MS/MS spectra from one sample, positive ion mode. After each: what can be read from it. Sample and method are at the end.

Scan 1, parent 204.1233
81.0702 <108> C6H9+; 99.0807 <40> C6H11O+; 109.0651 <999> C7H9O+ (loss of C2H9NO3); 111.0445 <93> C6H7O2+ (loss of C3H11NO2); 123.0808 <250> C8H11O+ (loss of CH7NO3); 127.0756 <47> C7H11O2+ (loss of C2H7NO2); 141.0918 <112> C8H13O2+ (loss of CH5NO2); 160.0396 <57>; 169.0861 <743> C9H13O3+ (loss of H2O + NH3)
Composition C9H18NO4+; not identified further. Likely class: Lactones. Confidence 1.00. Eluted at 2.0 min.

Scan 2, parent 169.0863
55.0548 <122> C4H7+; 69.0703 <173> C5H9+; 72.0811 <557>; 83.0494 <113> C5H7O+ (loss of C4H6O2); 83.0858 <274> C6H11+ (loss of C3H2O3); 93.0701 <345> C7H9+ (loss of C2H4O3); 96.0445 <121>; 99.0443 <240> C5H7O2+ (loss of C4H6O); 100.1123 <208>; 107.0857 <316> C8H11+ (loss of CH2O3); 110.0685 <171>; 111.0443 <161> C6H7O2+ (loss of C3H6O); 111.0808 <999> C7H11O+ (loss of C2H2O2); 125.0965 <846> C8H13O+ (loss of CO2); 138.0914 <259>; 152.1071 <393>; 153.0914 <300>; 154.1228 <142>
Composition C9H13O3+; not identified further. Confidence 0.99. Eluted at 2.0 min.

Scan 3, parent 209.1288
70.0655 <999> C4H8N+; 71.0689 <88>; 108.0448 <130> C6H6NO+; 109.0760 <200> C6H9N2+; 115.0869 <90> C5H11N2O+ (loss of C6H6O); 150.0918 <119> C9H12NO+ (loss of C2H5NO); 163.0867 <254> C9H11N2O+ (loss of C2H6O); 163.1229 <198> C10H15N2+ (loss of CH2O2); 164.1076 <102> C10H14NO+ (loss of CH3NO); 165.1027 <130> C9H13N2O+ (loss of C2H4O); 167.0826 <80> C8H11N2O2+ (loss of C3H6); 177.1028 <129> C10H13N2O+ (loss of CH4O); 181.1336 <159> C10H17N2O+ (loss of CO); 191.1181 <276> C11H15N2O+ (loss of H2O); 191.1552 <203>; 192.1019 <91> C11H14NO2+ (loss of NH3); 192.1387 <94>; 209.1288 <961> C11H17N2O2+ precursor
Composition C11H17N2O2+; not identified further. Confidence 0.97. Eluted at 2.0 min.

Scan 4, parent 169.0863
69.0338 <93> C4H5O+; 72.0811 <106>; 81.0700 <339> C6H9+ (loss of C3H4O3); 99.0442 <43> C5H7O2+ (loss of C4H6O); 99.0806 <61> C6H11O+ (loss of C3H2O2); 99.0918 <73>; 109.0651 <999> C7H9O+ (loss of C2H4O2); 111.0442 <322> C6H7O2+ (loss of C3H6O); 123.0807 <420> C8H11O+ (loss of CH2O2); 127.0757 <145> C7H11O2+ (loss of C2H2O); 136.0763 <178>; 140.1070 <85>; 150.0913 <45>; 151.0759 <57> C9H11O2+ (loss of H2O); 152.0710 <132>; 152.1070 <53>; 169.0886 <159>
Composition C9H13O3+; not identified further. Confidence 1.00. Eluted at 2.0 min.

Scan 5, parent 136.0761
68.0500 <18> C4H6N+ (loss of C4H4O); 69.0340 <272> C4H5O+ (loss of C4H5N); 73.0283 <19>; 91.0543 <97> C7H7+ (loss of CH3NO); 108.0806 <49> C7H10N+ (loss of CO); 118.0650 <55> C8H8N+ (loss of H2O); 119.0496 <129> C8H7O+ (loss of NH3); 120.0446 <68> C7H6NO+ (loss of CH4); 136.0761 <999> C8H10NO+ precursor
Composition C8H10NO+; not identified further. Confidence 1.00. Eluted at 2.0 min.

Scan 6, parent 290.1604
70.0656 <87>; 86.0966 <90>; 97.0650 <41> C6H9O+; 101.0600 <232> C5H9O2+; 109.0651 <154> C7H9O+; 111.0443 <115> C6H7O2+; 121.1014 <66> C9H13+; 123.0805 <97> C8H11O+; 123.1170 <48> C9H15+; 127.0757 <313> C7H11O2+; 139.1122 <170> C9H15O+; 157.1226 <70> C9H17O2+; 167.1069 <199> C10H15O2+; 169.0862 <999> C9H13O3+; 170.0896 <76>; 185.1178 <63> C10H17O3+; 227.1280 <172> C12H19O4+ (loss of CH5NO2); 237.1135 <46> C13H17O4+ (loss of 2 H2O + NH3)
Ion C13H24NO6+, likely [M+NH4]+ of C13H20O6; structure open. Confidence 0.91. Eluted at 2.0 min.
Candidates for C13H20O6 [M+NH4]+, with the chance of each: 5% 6,8-dioxotridecanedioic acid, O=C(O)CCCCC(=O)CC(=O)CCCCC(=O)O; 3% CCC1CC(=O)OC(C)CC(=O)OC(C)CC(=O)O1; 3% CC(C)(CC(=O)CC(=O)CC(C)(C)C(=O)O)C(=O)O (in silico); 89% none of these

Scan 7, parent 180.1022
70.0654 <74> C4H8N+; 105.0335 <77> C7H5O+ (loss of C3H9NO); 107.0489 <63> C7H7O+ (loss of C3H7NO); 108.0442 <51> C6H6NO+ (loss of C4H8O); 111.9682 <67>; 121.0650 <43> C8H9O+ (loss of C2H5NO); 121.1012 <44> C9H13+ (loss of CHNO2); 123.0807 <95> C8H11O+ (loss of C2H3NO); 134.0602 <54> C8H8NO+ (loss of C2H6O); 135.0809 <125> C9H11O+ (loss of CH3NO); 136.0758 <70> C8H10NO+ (loss of C2H4O); 138.0915 <110> C8H12NO+ (loss of C2H2O); 152.1074 <512> C9H14NO+ (loss of CO); 162.0917 <104> C10H12NO+ (loss of H2O); 162.1275 <73>; 163.0747 <43>; 163.0868 <59>; 180.1017 <999> C10H14NO2+ precursor
Composition C10H14NO2+; not identified further. Confidence 1.00. Eluted at 2.0 min.

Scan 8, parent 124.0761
57.0340 <170> C3H5O+ (loss of C4H5N); 67.0545 <15> C5H7+ (loss of C2H3NO); 79.0543 <22> C6H7+ (loss of CH3NO); 95.0856 <13>; 96.0809 <31> C6H10N+ (loss of CO); 106.0655 <69> C7H8N+ (loss of H2O); 124.0761 <999> C7H10NO+ precursor
Composition C7H10NO+; not identified further. Confidence 1.00. Eluted at 2.0 min.

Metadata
Organism: Homo sapiens
Mass spectrometer: Q Exactive
Treatment: peroxymonosulfate bleaching
Material: tooth crown (enamel and dentin)
Method: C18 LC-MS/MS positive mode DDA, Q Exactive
Data set: phase 3 300 human teeth samples
